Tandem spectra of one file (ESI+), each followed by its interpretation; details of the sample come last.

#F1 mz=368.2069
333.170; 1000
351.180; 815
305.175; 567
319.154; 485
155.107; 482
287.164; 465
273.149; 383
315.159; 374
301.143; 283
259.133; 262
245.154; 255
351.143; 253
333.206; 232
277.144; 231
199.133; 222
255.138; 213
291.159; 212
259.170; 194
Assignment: Likely formula C19H26O6 ([M+NH4]+, ion C19H30NO6+). Confidence 0.97. Elutes at 456 s.
Peak assignments: 155.107 = C9H15O2+; 199.133 = C11H19O3+; 245.154 = C16H21O2+; 255.138 = C17H19O2+; 259.133 = C16H19O3+; 259.170 = C17H23O2+; 273.149 = C17H21O3+; 277.144 = C16H21O4+; 287.164 = C18H23O3+; 291.159 = C17H23O4+; 301.143 = C18H21O4+; 305.175 = C18H25O4+; 315.159 = C19H23O4+; 319.154 = C18H23O5+; 333.170 = C19H25O5+; 351.180 = C19H27O6+

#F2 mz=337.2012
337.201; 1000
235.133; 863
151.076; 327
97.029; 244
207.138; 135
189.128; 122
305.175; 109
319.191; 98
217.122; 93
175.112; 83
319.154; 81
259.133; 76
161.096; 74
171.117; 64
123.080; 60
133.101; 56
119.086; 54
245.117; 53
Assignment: The ion is C19H29O5+. Confidence 1.00. Elutes at 456 s.
Peak assignments: 97.029 = C5H5O2+; 119.086 = C9H11+; 123.080 = C8H11O+; 133.101 = C10H13+; 151.076 = C9H11O2+; 161.096 = C11H13O+; 171.117 = C13H15+; 175.112 = C12H15O+; 189.128 = C13H17O+; 207.138 = C13H19O2+; 217.122 = C14H17O2+; 235.133 = C14H19O3+; 259.133 = C16H19O3+; 305.175 = C18H25O4+; 319.191 = C19H27O4+; 337.201 = precursor

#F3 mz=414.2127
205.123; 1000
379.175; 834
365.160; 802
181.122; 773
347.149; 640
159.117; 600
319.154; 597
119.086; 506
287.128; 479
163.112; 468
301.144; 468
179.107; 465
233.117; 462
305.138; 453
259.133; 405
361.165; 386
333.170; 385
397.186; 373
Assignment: Likely formula C20H28O8 ([M+NH4]+, ion C20H32NO8+). Confidence 0.94. Elutes at 458 s.
Peak assignments: 119.086 = C9H11+; 159.117 = C12H15+; 163.112 = C11H15O+; 179.107 = C11H15O2+; 181.122 = C11H17O2+; 205.123 = C13H17O2+; 233.117 = C14H17O3+; 287.128 = C17H19O4+; 301.144 = C18H21O4+; 305.138 = C17H21O5+; 319.154 = C18H23O5+; 333.170 = C19H25O5+; 347.149 = C19H23O6+; 361.165 = C20H25O6+; 365.160 = C19H25O7+; 379.175 = C20H27O7+; 397.186 = C20H29O8+

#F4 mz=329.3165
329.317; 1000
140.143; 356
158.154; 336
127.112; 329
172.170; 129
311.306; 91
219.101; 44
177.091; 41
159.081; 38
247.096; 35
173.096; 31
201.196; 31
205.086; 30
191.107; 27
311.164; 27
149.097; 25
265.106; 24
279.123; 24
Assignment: Tentative composition C19H41N2O2+. Confidence 0.52. Elutes at 458 s.
Peak assignments: 127.112 = C8H15O+; 140.143 = C9H18N+; 149.097 = C10H13O+; 158.154 = C9H20NO+; 172.170 = C10H22NO+; 201.196 = C11H25N2O+; 311.306 = C19H39N2O+; 329.317 = precursor

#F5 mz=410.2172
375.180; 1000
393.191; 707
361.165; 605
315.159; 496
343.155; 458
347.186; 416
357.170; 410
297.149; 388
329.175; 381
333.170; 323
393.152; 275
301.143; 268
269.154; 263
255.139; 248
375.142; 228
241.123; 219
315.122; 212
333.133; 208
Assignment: Likely formula C21H28O7 ([M+NH4]+, ion C21H32NO7+). Confidence 0.96. Elutes at 459 s.
Peak assignments: 269.154 = C18H21O2+; 297.149 = C19H21O3+; 301.143 = C18H21O4+; 315.122 = C18H19O5+; 315.159 = C19H23O4+; 329.175 = C20H25O4+; 333.133 = C18H21O6+; 333.170 = C19H25O5+; 343.155 = C20H23O5+; 347.186 = C20H27O5+; 357.170 = C21H25O5+; 361.165 = C20H25O6+; 375.180 = C21H27O6+; 393.191 = C21H29O7+

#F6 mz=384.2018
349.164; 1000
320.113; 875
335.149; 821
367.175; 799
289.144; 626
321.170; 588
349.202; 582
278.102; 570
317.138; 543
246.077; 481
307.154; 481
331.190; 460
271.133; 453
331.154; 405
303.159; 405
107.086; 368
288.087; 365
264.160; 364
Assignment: The ion is C19H30NO7+. Confidence 0.99. Elutes at 459 s.
Peak assignments: 107.086 = C8H11+; 264.160 = C15H22NO3+; 271.133 = C17H19O3+; 289.144 = C17H21O4+; 303.159 = C18H23O4+; 307.154 = C17H23O5+; 317.138 = C18H21O5+; 321.170 = C18H25O5+; 331.154 = C19H23O5+; 335.149 = C18H23O6+; 349.164 = C19H25O6+; 367.175 = C19H27O7+

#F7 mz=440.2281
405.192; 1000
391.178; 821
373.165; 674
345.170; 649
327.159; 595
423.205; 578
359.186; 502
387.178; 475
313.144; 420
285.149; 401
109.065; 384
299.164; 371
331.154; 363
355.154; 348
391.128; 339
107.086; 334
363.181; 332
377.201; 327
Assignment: The ion is C22H34NO8+. Confidence 1.00. Elutes at 461 s.
Peak assignments: 107.086 = C8H11+; 109.065 = C7H9O+; 299.164 = C19H23O3+; 313.144 = C19H21O4+; 327.159 = C20H23O4+; 331.154 = C19H23O5+; 345.170 = C20H25O5+; 355.154 = C21H23O5+; 359.186 = C21H27O5+; 363.181 = C20H27O6+; 373.165 = C21H25O6+; 405.192 = C22H29O7+

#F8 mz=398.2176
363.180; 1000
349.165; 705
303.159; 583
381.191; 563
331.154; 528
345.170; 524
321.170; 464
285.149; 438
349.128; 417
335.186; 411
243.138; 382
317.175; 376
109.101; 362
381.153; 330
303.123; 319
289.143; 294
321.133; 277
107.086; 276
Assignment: Likely formula C20H28O7 ([M+NH4]+, ion C20H32NO7+). Confidence 0.97. Elutes at 463 s.
Peak assignments: 107.086 = C8H11+; 109.101 = C8H13+; 285.149 = C18H21O3+; 289.143 = C17H21O4+; 303.123 = C17H19O5+; 303.159 = C18H23O4+; 317.175 = C19H25O4+; 321.133 = C17H21O6+; 321.170 = C18H25O5+; 331.154 = C19H23O5+; 335.186 = C19H27O5+; 345.170 = C20H25O5+; 349.165 = C19H25O6+; 363.180 = C20H27O6+; 381.191 = C20H29O7+

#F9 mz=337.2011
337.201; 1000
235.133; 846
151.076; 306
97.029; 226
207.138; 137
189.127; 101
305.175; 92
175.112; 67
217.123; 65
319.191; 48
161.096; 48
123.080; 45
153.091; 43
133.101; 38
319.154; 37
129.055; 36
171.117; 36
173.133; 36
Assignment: The ion is C19H29O5+. Confidence 0.99. Elutes at 463 s.
Peak assignments: 97.029 = C5H5O2+; 123.080 = C8H11O+; 129.055 = C6H9O3+; 133.101 = C10H13+; 151.076 = C9H11O2+; 153.091 = C9H13O2+; 161.096 = C11H13O+; 171.117 = C13H15+; 173.133 = C13H17+; 175.112 = C12H15O+; 189.127 = C13H17O+; 207.138 = C13H19O2+; 217.123 = C14H17O2+; 235.133 = C14H19O3+; 305.175 = C18H25O4+; 319.191 = C19H27O4+; 337.201 = precursor

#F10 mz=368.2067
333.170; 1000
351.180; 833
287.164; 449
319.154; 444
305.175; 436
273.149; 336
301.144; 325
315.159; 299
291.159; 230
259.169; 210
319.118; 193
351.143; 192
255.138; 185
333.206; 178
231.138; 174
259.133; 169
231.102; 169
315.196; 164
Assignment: Likely formula C19H26O6 ([M+NH4]+, ion C19H30NO6+). Confidence 0.99. Elutes at 463 s.
Peak assignments: 231.138 = C15H19O2+; 255.138 = C17H19O2+; 259.133 = C16H19O3+; 259.169 = C17H23O2+; 273.149 = C17H21O3+; 287.164 = C18H23O3+; 291.159 = C17H23O4+; 301.144 = C18H21O4+; 305.175 = C18H25O4+; 315.159 = C19H23O4+; 319.154 = C18H23O5+; 333.170 = C19H25O5+; 351.180 = C19H27O6+

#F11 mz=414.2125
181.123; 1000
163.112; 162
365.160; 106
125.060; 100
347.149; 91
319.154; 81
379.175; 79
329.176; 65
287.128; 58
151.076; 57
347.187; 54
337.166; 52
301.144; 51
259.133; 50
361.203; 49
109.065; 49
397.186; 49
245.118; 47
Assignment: Likely formula C20H28O8 ([M+NH4]+, ion C20H32NO8+). Confidence 0.97. Elutes at 464 s.
Peak assignments: 109.065 = C7H9O+; 125.060 = C7H9O2+; 151.076 = C9H11O2+; 163.112 = C11H15O+; 181.123 = C11H17O2+; 287.128 = C17H19O4+; 301.144 = C18H21O4+; 319.154 = C18H23O5+; 337.166 = C18H25O6+; 347.149 = C19H23O6+; 365.160 = C19H25O7+; 379.175 = C20H27O7+; 397.186 = C20H29O8+

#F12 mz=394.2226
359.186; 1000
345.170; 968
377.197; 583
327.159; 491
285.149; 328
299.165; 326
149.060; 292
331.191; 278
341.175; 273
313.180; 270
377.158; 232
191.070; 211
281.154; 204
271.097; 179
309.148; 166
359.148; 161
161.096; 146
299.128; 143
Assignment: Likely formula C21H28O6 ([M+NH4]+, ion C21H32NO6+). Confidence 0.99. Elutes at 465 s.
Peak assignments: 149.060 = C9H9O2+; 161.096 = C11H13O+; 191.070 = C11H11O3+; 281.154 = C19H21O2+; 285.149 = C18H21O3+; 299.128 = C18H19O4+; 299.165 = C19H23O3+; 309.148 = C20H21O3+; 313.180 = C20H25O3+; 327.159 = C20H23O4+; 331.191 = C20H27O4+; 341.175 = C21H25O4+; 345.170 = C20H25O5+; 359.186 = C21H27O5+; 377.197 = C21H29O6+

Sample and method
Source given for the study: Ocean Environmental Samples
Instrument: Q Exactive
Method: Q Exactive LC-MS
Study: 220420 PlumesBlooms EnvMetabOrbi
